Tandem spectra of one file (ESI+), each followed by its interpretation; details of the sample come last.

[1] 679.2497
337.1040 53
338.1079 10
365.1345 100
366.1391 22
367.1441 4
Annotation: Formula only (level 4): C27H42N4O14S, [M+H]+. Observed at 0.4 min.

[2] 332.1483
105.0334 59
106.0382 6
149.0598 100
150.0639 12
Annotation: Diethylene glycol dibenzoate, O=C(OCCOCCOC(=O)c1ccccc1)c1ccccc1; C18H18O5, [M+NH4]+. No standard was run. Likely class: Benzene and substituted derivatives. Observed at 0.6 min.
Candidates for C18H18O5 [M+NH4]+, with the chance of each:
- 97% Diethylene glycol dibenzoate, O=C(OCCOCCOC(=O)c1ccccc1)c1ccccc1
- 3% something else

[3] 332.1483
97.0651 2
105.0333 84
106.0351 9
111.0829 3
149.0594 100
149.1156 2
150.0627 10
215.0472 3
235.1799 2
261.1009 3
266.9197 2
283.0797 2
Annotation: Diethylene glycol dibenzoate, O=C(OCCOCCOC(=O)c1ccccc1)c1ccccc1; C18H18O5, [M+NH4]+. No standard was run. Observed at 4.8 min.
Candidates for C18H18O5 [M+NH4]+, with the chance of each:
- 92% Diethylene glycol dibenzoate, O=C(OCCOCCOC(=O)c1ccccc1)c1ccccc1
- 8% something else

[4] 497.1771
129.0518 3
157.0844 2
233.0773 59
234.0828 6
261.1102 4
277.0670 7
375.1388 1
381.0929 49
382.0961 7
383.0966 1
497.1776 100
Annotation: Ion C25H30NaO9+, likely [M+Na]+ of C25H30O9; structure open. Likely class: Benzene and substituted derivatives. Observed at 6.0 min.

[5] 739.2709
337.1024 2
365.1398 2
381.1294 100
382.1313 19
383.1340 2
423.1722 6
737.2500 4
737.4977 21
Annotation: Ion formula C40H44NaO12+; adduct and structure open. Observed at 6.2 min.

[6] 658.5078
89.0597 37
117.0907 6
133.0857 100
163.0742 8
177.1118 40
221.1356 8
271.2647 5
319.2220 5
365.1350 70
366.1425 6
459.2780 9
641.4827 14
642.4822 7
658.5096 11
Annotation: Ion C33H72NO11+, likely [M+NH4]+ of C33H68O11; structure open. Likely class: Organooxygen compounds. Observed at 7.4 min.
Candidates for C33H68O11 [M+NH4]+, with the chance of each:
- 18% C13-Alcohol-10-ethoxylate, CCCCCCCCCCCCCOCCOCCOCCOCCOCCOCCOCCOCCOCCOCCO
- 7% CC(C)CCCCCCCCCCOCCOCCOCCOCCOCCOCCOCCOCCOCCOCCO
- 75% something else

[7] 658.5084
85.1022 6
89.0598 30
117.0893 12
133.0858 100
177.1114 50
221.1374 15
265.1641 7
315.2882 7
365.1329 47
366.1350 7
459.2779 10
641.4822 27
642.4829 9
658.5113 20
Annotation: Ion C33H72NO11+, likely [M+NH4]+ of C33H68O11; structure open. Likely class: Organooxygen compounds. Observed at 7.4 min.
Candidates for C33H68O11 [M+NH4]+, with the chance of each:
- 18% C13-Alcohol-10-ethoxylate, CCCCCCCCCCCCCOCCOCCOCCOCCOCCOCCOCCOCCOCCOCCO
- 7% CC(C)CCCCCCCCCCOCCOCCOCCOCCOCCOCCOCCOCCOCCOCCO
- 75% something else

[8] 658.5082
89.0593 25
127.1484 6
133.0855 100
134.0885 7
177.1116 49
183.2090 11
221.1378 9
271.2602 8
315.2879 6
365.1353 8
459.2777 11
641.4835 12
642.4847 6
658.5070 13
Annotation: Level 3: related to the [M+NH4]+ ion of Polidocanol, CCCCCCCCCCCCOCCOCCOCCOCCOCCOCCOCCOCCOCCO, with +C3H6O (+58.0419 Da). So [M+NH4]+ of C33H68O11. Treat the relationship as a lead only. Observed at 7.6 min.

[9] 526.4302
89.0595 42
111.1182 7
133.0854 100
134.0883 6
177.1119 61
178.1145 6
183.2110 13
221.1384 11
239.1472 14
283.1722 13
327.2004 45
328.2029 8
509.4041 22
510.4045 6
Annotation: Ion C27H60NO8+, likely [M+NH4]+ of C27H56O8; structure open. Observed at 7.6 min.
Candidates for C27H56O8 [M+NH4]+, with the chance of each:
- 19% CCCCCCCCCCCCCOCCOCCOCCOCCOCCOCCOCCO
- 10% CCCCCCCCCCCC(C)OCCOCCOCCOCCOCCOCCOCCO (in silico)
- 71% something else

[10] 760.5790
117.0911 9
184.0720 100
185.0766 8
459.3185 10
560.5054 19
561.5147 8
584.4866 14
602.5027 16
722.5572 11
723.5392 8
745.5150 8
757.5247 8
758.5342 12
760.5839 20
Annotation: Lipid: PC 34:1 (C42H82NO8P, [M+H]+). Only the total of carbons and double bonds is known. Observed at 9.4 min.

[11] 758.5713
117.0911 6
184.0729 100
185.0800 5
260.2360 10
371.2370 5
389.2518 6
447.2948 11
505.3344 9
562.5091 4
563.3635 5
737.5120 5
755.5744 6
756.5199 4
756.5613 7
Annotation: Fragments are those of a phosphatidylcholine. Mass fits PC 34:2, C42H80NO8P, as [M+H]+. Observed at 9.5 min.

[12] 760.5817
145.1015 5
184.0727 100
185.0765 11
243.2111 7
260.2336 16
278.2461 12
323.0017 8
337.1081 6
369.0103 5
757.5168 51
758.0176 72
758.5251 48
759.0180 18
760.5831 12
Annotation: Fragments are those of a phosphatidylcholine. Mass fits PC 34:1, C42H82NO8P, as [M+H]+. Observed at 9.5 min.

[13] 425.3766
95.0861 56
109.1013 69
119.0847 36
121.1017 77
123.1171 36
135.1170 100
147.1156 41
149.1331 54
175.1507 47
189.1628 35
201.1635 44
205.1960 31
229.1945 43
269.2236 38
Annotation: Ion formula C30H49O+; adduct and structure open. Observed at 9.7 min.
Candidates, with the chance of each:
- 16% Lupenone, C=C(C)C1CCC2(C)CCC3(C)C(CCC4C5(C)CCC(=O)C(C)(C)C5CCC43C)C12 as [M+H]+
- 8% 13(18)-Oleanen-3-one, CC1(C)CCC2(C)CCC3(C)C(=C2C1)CCC1C2(C)CCC(=O)C(C)(C)C2CCC13C as [M+H]+
- 8% Protopanaxadiol, CC(C)=CCCC(C)(O)C1CCC2(C)C1C(O)CC1C3(C)CCC(O)C(C)(C)C3CCC12C as [M+H-2H2O]+
- 4% Cycloart-25-ene-3|A,24-diol, C=C(C)C(O)CCC(C)C1CCC2(C)C3CCC4C(C)(C)C(O)CCC45CC35CCC12C as [M+H-H2O]+
- 64% something else

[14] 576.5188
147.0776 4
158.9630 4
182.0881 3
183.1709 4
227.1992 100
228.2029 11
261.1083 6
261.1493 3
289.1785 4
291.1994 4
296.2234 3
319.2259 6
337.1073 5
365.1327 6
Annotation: Ion C33H70NO6+, likely [M+NH4]+ of C33H66O6; structure open. Observed at 11.5 min.
Candidates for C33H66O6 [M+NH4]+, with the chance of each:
- 51% 2-[2-[2-(2-tridecoxyethoxy)ethoxy]ethoxy]ethyl dodecanoate, CCCCCCCCCCCCCOCCOCCOCCOCCOC(=O)CCCCCCCCCCC
- 49% something else

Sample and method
Organism: Homo sapiens
Acquired on: maXis
Study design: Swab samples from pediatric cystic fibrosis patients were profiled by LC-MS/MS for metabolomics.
Method: maXis LC-MS/MS
Clinical group: pediatric cystic fibrosis
Dataset: Pediatric CF samples
Accession: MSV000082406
